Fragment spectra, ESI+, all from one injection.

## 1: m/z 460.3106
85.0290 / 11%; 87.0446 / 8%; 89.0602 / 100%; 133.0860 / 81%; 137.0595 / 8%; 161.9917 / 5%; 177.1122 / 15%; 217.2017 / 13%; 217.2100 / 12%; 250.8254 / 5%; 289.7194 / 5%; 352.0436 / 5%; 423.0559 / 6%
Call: C20H46NO10+; most likely C20H42O10 as [M+NH4]+. No structure assigned. Likely class: Organooxygen compounds. It comes off at 7.6 min.
Structure candidates for C20H42O10 [M+NH4]+, most likely first: OCCOCCOCCOCCOCCCCOCCOCCOCCOCCO 0.48; PEG-10EO, CCOCCOCCOCCOCCOCCOCCOCCOCCOCCO 0.08; not listed 0.44
Fragment ions: m/z 177.1122 C8H17O4+; m/z 137.0595 C8H9O2+; m/z 133.0860 C6H13O3+; m/z 89.0602 C4H9O2+; m/z 87.0446 C4H7O2+; m/z 85.0290 C4H5O2+

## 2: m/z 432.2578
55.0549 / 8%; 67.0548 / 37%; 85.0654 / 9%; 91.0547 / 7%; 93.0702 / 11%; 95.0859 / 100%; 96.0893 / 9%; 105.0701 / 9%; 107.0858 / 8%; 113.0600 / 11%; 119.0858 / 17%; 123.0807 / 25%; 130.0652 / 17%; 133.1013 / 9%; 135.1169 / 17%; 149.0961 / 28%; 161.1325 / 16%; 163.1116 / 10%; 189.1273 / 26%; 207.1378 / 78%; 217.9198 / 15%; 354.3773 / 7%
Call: C21H38NO8+; most likely C21H34O8 as [M+NH4]+. No structure assigned. It comes off at 7.7 min.
Fragment ions: m/z 207.1378 C13H19O2+; m/z 189.1273 C13H17O+; m/z 163.1116 C11H15O+; m/z 161.1325 C12H17+; m/z 149.0961 C10H13O+; m/z 135.1169 C10H15+; m/z 133.1013 C10H13+; m/z 123.0807 C8H11O+; m/z 119.0858 C9H11+; m/z 113.0600 C6H9O2+; m/z 107.0858 C8H11+; m/z 105.0701 C8H9+; m/z 95.0859 C7H11+; m/z 93.0702 C7H9+; m/z 91.0547 C7H7+; m/z 85.0654 C5H9O+; m/z 67.0548 C5H7+; m/z 55.0549 C4H7+

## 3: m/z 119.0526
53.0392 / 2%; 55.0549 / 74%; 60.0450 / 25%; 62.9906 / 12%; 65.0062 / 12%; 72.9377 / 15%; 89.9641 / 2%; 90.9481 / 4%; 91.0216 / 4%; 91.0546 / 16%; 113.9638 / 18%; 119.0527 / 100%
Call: The ion is C5H11OS+. Possibly formed in the source. It comes off at 9.4 min.
Fragment ions: m/z 119.0527 C5H11OS+ precursor; m/z 91.0216 C3H7OS+; m/z 65.0062 CH5OS+; m/z 62.9906 CH3OS+; m/z 55.0549 C4H7+

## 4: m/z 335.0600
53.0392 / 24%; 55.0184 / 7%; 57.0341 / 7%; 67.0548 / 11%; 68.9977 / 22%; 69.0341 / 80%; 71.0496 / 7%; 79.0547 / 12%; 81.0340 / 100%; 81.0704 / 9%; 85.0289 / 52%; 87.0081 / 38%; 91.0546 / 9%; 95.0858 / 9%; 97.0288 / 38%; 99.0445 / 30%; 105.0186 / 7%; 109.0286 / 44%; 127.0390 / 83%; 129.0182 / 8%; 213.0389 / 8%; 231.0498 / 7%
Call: Best ion formula, uncertain: C12H15O11+. It comes off at 10.0 min.
Fragment ions: m/z 231.0498 C9H11O7+; m/z 129.0182 C5H5O4+; m/z 127.0390 C6H7O3+; m/z 109.0286 C6H5O2+; m/z 105.0186 C3H5O4+; m/z 99.0445 C5H7O2+; m/z 97.0288 C5H5O2+; m/z 95.0858 C7H11+; m/z 91.0546 C7H7+; m/z 87.0081 C3H3O3+; m/z 85.0289 C4H5O2+; m/z 81.0704 C6H9+; m/z 81.0340 C5H5O+; m/z 79.0547 C6H7+; m/z 71.0496 C4H7O+; m/z 69.0341 C4H5O+; m/z 68.9977 C3HO2+; m/z 67.0548 C5H7+; m/z 57.0341 C3H5O+; m/z 55.0184 C3H3O+; m/z 53.0392 C4H5+

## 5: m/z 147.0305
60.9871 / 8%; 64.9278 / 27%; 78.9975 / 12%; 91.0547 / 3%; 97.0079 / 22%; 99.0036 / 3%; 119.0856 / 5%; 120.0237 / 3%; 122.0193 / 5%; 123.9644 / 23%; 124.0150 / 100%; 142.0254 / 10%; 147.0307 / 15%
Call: No confident match or formula. It comes off at 12.0 min.

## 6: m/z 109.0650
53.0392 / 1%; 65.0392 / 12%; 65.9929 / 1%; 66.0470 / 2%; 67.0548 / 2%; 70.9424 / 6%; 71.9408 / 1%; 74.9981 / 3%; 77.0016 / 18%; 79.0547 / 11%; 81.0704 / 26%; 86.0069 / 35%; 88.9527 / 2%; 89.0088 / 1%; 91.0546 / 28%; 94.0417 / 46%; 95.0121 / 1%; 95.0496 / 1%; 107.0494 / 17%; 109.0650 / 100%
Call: C7H9O+; most likely C7H8O as [M+H]+. No structure assigned. It comes off at 12.2 min.
Structure candidates for C7H8O [M+H]+, most likely first: p-cresol, Cc1ccc(O)cc1 0.06; O-Cresol, Cc1ccccc1O 0.06; Cc1cccc(O)c1 0.05; not listed 0.83
Fragment ions: m/z 109.0650 C7H9O+ precursor; m/z 94.0417 C6H6O+•; m/z 91.0546 C7H7+; m/z 81.0704 C6H9+; m/z 79.0547 C6H7+; m/z 67.0548 C5H7+; m/z 65.0392 C5H5+

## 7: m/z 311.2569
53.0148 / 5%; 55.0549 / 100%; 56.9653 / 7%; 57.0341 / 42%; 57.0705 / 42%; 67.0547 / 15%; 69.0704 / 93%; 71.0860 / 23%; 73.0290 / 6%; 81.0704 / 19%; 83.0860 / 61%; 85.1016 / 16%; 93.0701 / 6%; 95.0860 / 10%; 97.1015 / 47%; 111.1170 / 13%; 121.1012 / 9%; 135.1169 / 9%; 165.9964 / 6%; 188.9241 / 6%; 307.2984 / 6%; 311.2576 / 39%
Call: The ion is C19H35O3+. Likely class: Glycerolipids. It comes off at 12.8 min.
Fragment ions: m/z 311.2576 C19H35O3+ precursor; m/z 135.1169 C10H15+; m/z 121.1012 C9H13+; m/z 111.1170 C8H15+; m/z 97.1015 C7H13+; m/z 95.0860 C7H11+; m/z 93.0701 C7H9+; m/z 85.1016 C6H13+; m/z 83.0860 C6H11+; m/z 81.0704 C6H9+; m/z 73.0290 C3H5O2+; m/z 71.0860 C5H11+; m/z 69.0704 C5H9+; m/z 67.0547 C5H7+; m/z 57.0705 C4H9+; m/z 57.0341 C3H5O+; m/z 55.0549 C4H7+

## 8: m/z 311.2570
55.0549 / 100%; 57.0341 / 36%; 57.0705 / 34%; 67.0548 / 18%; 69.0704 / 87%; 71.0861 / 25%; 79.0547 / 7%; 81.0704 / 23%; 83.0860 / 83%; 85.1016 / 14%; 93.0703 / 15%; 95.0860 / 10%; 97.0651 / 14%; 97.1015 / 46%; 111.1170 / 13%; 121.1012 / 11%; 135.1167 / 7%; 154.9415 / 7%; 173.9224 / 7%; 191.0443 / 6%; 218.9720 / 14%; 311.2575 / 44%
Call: The ion is C19H35O3+. Likely class: Glycerolipids. It comes off at 13.2 min.
Fragment ions: m/z 311.2575 C19H35O3+ precursor; m/z 135.1167 C10H15+; m/z 121.1012 C9H13+; m/z 111.1170 C8H15+; m/z 97.1015 C7H13+; m/z 97.0651 C6H9O+; m/z 95.0860 C7H11+; m/z 93.0703 C7H9+; m/z 85.1016 C6H13+; m/z 83.0860 C6H11+; m/z 81.0704 C6H9+; m/z 79.0547 C6H7+; m/z 71.0861 C5H11+; m/z 69.0704 C5H9+; m/z 67.0548 C5H7+; m/z 57.0705 C4H9+; m/z 57.0341 C3H5O+; m/z 55.0549 C4H7+

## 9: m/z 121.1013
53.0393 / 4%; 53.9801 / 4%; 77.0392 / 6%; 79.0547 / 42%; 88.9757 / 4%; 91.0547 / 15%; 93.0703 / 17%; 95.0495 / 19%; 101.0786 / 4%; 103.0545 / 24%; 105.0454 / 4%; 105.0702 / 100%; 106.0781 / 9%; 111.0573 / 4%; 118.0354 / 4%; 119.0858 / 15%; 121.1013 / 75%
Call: The ion is C9H13+. Likely class: Benzene and substituted derivatives. It comes off at 13.6 min.
Fragment ions: m/z 121.1013 C9H13+ precursor; m/z 105.0702 C8H9+; m/z 93.0703 C7H9+; m/z 91.0547 C7H7+; m/z 79.0547 C6H7+; m/z 77.0392 C6H5+; m/z 53.0393 C4H5+

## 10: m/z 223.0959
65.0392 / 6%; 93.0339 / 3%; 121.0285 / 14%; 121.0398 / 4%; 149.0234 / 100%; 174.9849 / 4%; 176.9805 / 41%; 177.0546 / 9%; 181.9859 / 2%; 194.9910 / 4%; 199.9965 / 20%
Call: [M+H]+ of C12H14O4: Diethyl phthalate, CCOC(=O)c1ccccc1C(=O)OCC, or an isomer much like it. Likely class: Benzene and substituted derivatives. It comes off at 13.6 min.
Structure candidates for C12H14O4 [M+H]+, most likely first: Diethyl phthalate, CCOC(=O)c1ccccc1C(=O)OCC 0.47; not listed 0.53
Fragment ions: m/z 177.0546 C10H9O3+; m/z 149.0234 C8H5O3+; m/z 121.0285 C7H5O2+; m/z 65.0392 C5H5+

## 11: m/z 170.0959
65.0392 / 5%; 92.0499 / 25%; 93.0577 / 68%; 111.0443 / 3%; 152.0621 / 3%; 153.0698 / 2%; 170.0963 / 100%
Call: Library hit: Diphenylamine; C12H11N; [M+H]+; c1ccc(Nc2ccccc2)cc1. Compound class: Benzenoids / Benzene and substituted derivatives. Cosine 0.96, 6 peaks. It comes off at 14.9 min.
Fragment ions: m/z 170.0963 C12H12N+ precursor; m/z 153.0698 C12H9+; m/z 93.0577 C6H7N+•; m/z 92.0499 C6H6N+ from *Nc1ccccc1; m/z 65.0392 C5H5+

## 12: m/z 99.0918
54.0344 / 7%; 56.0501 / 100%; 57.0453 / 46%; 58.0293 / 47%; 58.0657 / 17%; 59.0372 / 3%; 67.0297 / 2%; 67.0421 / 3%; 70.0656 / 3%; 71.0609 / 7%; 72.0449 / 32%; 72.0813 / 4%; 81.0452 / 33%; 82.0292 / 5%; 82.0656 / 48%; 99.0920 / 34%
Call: The ion is C5H11N2+. It comes off at 16.5 min.
Fragment ions: m/z 99.0920 C5H11N2+ precursor; m/z 82.0656 C5H8N+; m/z 71.0609 C3H7N2+; m/z 58.0657 C3H8N+; m/z 57.0453 C2H5N2+; m/z 56.0501 C3H6N+; m/z 54.0344 C3H4N+

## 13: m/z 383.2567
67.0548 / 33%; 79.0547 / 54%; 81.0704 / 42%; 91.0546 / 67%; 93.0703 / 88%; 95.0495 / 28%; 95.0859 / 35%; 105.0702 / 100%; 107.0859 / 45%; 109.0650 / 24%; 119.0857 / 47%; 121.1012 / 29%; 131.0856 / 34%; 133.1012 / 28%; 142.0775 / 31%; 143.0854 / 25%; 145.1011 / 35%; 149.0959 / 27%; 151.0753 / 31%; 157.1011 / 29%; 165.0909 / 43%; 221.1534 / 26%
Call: C25H35O3+; most likely C25H34O3 as [M+H]+. No structure assigned. It comes off at 16.7 min.
Structure candidates for C25H34O3 [M+H]+, most likely first: 5,6-epoxy-3-hydroxy-5,6-dihydro-12'-apo-beta-caroten-12'-al, CC(C=O)=CC=CC=C(C)C=CC=C(C)C=CC12OC1(C)CC(O)CC2(C)C 0.13; CC(C=O)=CC=CC=C(C)C=CC=C(C)C=C=C1C(C)(C)CC(O)CC1(C)O 0.04; CC(C=CC=C(C)C=CC1=C(C)C(=O)C(O)CC1(C)C)=CC=CC=C(C)CO (in silico) 0.03; not listed 0.80
Fragment ions: m/z 221.1534 C14H21O2+; m/z 165.0909 C10H13O2+; m/z 157.1011 C12H13+; m/z 151.0753 C9H11O2+; m/z 149.0959 C10H13O+; m/z 145.1011 C11H13+; m/z 143.0854 C11H11+; m/z 142.0775 C11H10+•; m/z 133.1012 C10H13+; m/z 131.0856 C10H11+; m/z 121.1012 C9H13+; m/z 119.0857 C9H11+; m/z 109.0650 C7H9O+; m/z 107.0859 C8H11+; m/z 105.0702 C8H9+; m/z 95.0859 C7H11+; m/z 95.0495 C6H7O+; m/z 93.0703 C7H9+; m/z 91.0546 C7H7+; m/z 81.0704 C6H9+; m/z 79.0547 C6H7+; m/z 67.0548 C5H7+

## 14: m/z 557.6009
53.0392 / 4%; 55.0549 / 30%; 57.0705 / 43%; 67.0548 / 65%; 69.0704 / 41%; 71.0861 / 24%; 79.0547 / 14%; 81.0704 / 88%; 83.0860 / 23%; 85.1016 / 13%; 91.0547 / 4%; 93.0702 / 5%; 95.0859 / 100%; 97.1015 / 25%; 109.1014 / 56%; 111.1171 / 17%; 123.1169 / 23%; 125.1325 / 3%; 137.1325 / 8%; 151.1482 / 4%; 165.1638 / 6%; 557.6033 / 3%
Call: Best ion formula, uncertain: C40H77+. It comes off at 17.1 min.
Fragment ions: m/z 557.6033 C40H77+ precursor; m/z 165.1638 C12H21+; m/z 137.1325 C10H17+; m/z 123.1169 C9H15+; m/z 111.1171 C8H15+; m/z 109.1014 C8H13+; m/z 97.1015 C7H13+; m/z 95.0859 C7H11+; m/z 93.0702 C7H9+; m/z 85.1016 C6H13+; m/z 83.0860 C6H11+; m/z 81.0704 C6H9+; m/z 79.0547 C6H7+; m/z 71.0861 C5H11+; m/z 69.0704 C5H9+; m/z 67.0548 C5H7+; m/z 57.0705 C4H9+; m/z 55.0549 C4H7+

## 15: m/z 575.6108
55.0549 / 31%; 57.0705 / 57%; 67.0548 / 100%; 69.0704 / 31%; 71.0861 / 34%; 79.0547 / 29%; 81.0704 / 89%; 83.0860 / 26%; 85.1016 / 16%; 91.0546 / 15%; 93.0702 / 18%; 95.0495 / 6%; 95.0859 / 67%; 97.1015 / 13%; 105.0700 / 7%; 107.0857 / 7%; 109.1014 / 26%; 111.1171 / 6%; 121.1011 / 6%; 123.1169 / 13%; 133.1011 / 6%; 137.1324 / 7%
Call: Best ion formula, uncertain: C40H79O+. It comes off at 17.1 min.
Fragment ions: m/z 137.1324 C10H17+; m/z 123.1169 C9H15+; m/z 121.1011 C9H13+; m/z 111.1171 C8H15+; m/z 109.1014 C8H13+; m/z 107.0857 C8H11+; m/z 97.1015 C7H13+; m/z 95.0859 C7H11+; m/z 93.0702 C7H9+; m/z 85.1016 C6H13+; m/z 83.0860 C6H11+; m/z 81.0704 C6H9+; m/z 79.0547 C6H7+; m/z 71.0861 C5H11+; m/z 69.0704 C5H9+; m/z 67.0548 C5H7+; m/z 57.0705 C4H9+; m/z 55.0549 C4H7+

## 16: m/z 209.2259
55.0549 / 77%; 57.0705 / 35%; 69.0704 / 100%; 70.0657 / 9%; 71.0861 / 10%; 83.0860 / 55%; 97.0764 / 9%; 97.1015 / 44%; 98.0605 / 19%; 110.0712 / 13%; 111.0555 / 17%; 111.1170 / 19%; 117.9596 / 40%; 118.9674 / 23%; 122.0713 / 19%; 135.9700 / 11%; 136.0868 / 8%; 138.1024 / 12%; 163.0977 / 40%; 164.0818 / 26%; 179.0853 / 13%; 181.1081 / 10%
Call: The ion is C15H29+. It comes off at 17.3 min.
Fragment ions: m/z 111.1170 C8H15+; m/z 97.1015 C7H13+; m/z 83.0860 C6H11+; m/z 71.0861 C5H11+; m/z 69.0704 C5H9+; m/z 57.0705 C4H9+; m/z 55.0549 C4H7+

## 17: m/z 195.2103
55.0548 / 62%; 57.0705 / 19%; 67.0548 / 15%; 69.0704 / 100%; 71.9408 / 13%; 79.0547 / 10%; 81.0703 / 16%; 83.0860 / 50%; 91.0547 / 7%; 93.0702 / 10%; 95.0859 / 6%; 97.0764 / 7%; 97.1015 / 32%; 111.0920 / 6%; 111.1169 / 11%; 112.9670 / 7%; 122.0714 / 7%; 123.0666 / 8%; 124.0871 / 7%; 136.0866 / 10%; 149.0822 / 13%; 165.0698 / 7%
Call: The ion is C14H27+. It comes off at 17.3 min.
Structure candidates for C14H28O [M+H-H2O]+, most likely first: Tetradecanal, CCCCCCCCCCCCCC=O 0.30; tetradec-4-en-2-ol, CCCCCCCCCC=CCC(C)O 0.17; tetradec-5-en-4-ol, CCCCCCCCC=CC(O)CCC 0.05; not listed 0.48
Fragment ions: m/z 111.1169 C8H15+; m/z 97.1015 C7H13+; m/z 95.0859 C7H11+; m/z 83.0860 C6H11+; m/z 81.0703 C6H9+; m/z 69.0704 C5H9+; m/z 67.0548 C5H7+; m/z 57.0705 C4H9+; m/z 55.0548 C4H7+

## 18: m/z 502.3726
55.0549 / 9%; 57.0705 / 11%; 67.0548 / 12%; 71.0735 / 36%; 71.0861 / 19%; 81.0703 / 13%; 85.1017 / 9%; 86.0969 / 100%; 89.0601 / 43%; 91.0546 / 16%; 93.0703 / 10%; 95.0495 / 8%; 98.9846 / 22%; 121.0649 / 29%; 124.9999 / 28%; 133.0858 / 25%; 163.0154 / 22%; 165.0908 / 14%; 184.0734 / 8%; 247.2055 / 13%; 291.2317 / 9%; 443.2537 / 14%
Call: The ion is C27H52NO7+. It comes off at 17.4 min.
Fragment ions: m/z 247.2055 C17H27O+; m/z 165.0908 C10H13O2+; m/z 121.0649 C8H9O+; m/z 95.0495 C6H7O+; m/z 93.0703 C7H9+; m/z 91.0546 C7H7+; m/z 85.1017 C6H13+; m/z 81.0703 C6H9+; m/z 71.0861 C5H11+; m/z 67.0548 C5H7+; m/z 57.0705 C4H9+; m/z 55.0549 C4H7+

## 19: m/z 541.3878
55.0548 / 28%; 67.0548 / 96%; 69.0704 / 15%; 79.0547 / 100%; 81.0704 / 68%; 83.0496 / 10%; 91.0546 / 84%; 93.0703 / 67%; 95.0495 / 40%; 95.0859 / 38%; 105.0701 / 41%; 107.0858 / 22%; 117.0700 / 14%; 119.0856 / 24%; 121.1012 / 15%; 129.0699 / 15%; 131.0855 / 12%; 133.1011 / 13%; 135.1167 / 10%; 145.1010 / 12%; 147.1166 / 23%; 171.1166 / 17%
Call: The ion is C34H53O5+. It comes off at 17.4 min.
Fragment ions: m/z 171.1166 C13H15+; m/z 147.1166 C11H15+; m/z 145.1010 C11H13+; m/z 135.1167 C10H15+; m/z 133.1011 C10H13+; m/z 131.0855 C10H11+; m/z 129.0699 C10H9+; m/z 121.1012 C9H13+; m/z 119.0856 C9H11+; m/z 117.0700 C9H9+; m/z 107.0858 C8H11+; m/z 105.0701 C8H9+; m/z 95.0859 C7H11+; m/z 95.0495 C6H7O+; m/z 93.0703 C7H9+; m/z 91.0546 C7H7+; m/z 83.0496 C5H7O+; m/z 81.0704 C6H9+; m/z 79.0547 C6H7+; m/z 69.0704 C5H9+; m/z 67.0548 C5H7+; m/z 55.0548 C4H7+

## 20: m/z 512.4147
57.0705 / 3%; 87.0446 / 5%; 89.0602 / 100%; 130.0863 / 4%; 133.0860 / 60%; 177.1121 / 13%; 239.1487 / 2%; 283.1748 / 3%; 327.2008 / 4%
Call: C26H58NO8+; most likely C26H54O8 as [M+NH4]+. No structure assigned. Likely class: Organooxygen compounds. It comes off at 17.8 min.
Structure candidates for C26H54O8 [M+NH4]+, most likely first: Dodecylheptaglycol, CCCCCCCCCCCCOCCOCCOCCOCCOCCOCCOCCO 0.17; CCCCCCCCCCC(C)OCCOCCOCCOCCOCCOCCOCCO (in silico) 0.04; not listed 0.79
Fragment ions: m/z 177.1121 C8H17O4+; m/z 133.0860 C6H13O3+; m/z 89.0602 C4H9O2+; m/z 87.0446 C4H7O2+

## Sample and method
Organism or sample type: Arabidopsis thaliana
Mass spectrometer: Q Exactive
Preparation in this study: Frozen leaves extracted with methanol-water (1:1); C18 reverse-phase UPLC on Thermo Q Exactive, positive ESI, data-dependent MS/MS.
Sample: material: leaves; method: C18 reverse phase, positive ESI, Q Exactive; time: 3 h after wounding; genotype: wild type (Col); extract: methanol-water (1:1); setting: ambient light; treatment: wounding
Title: Athaliana WT mutant 0-6h positive mode
Accession: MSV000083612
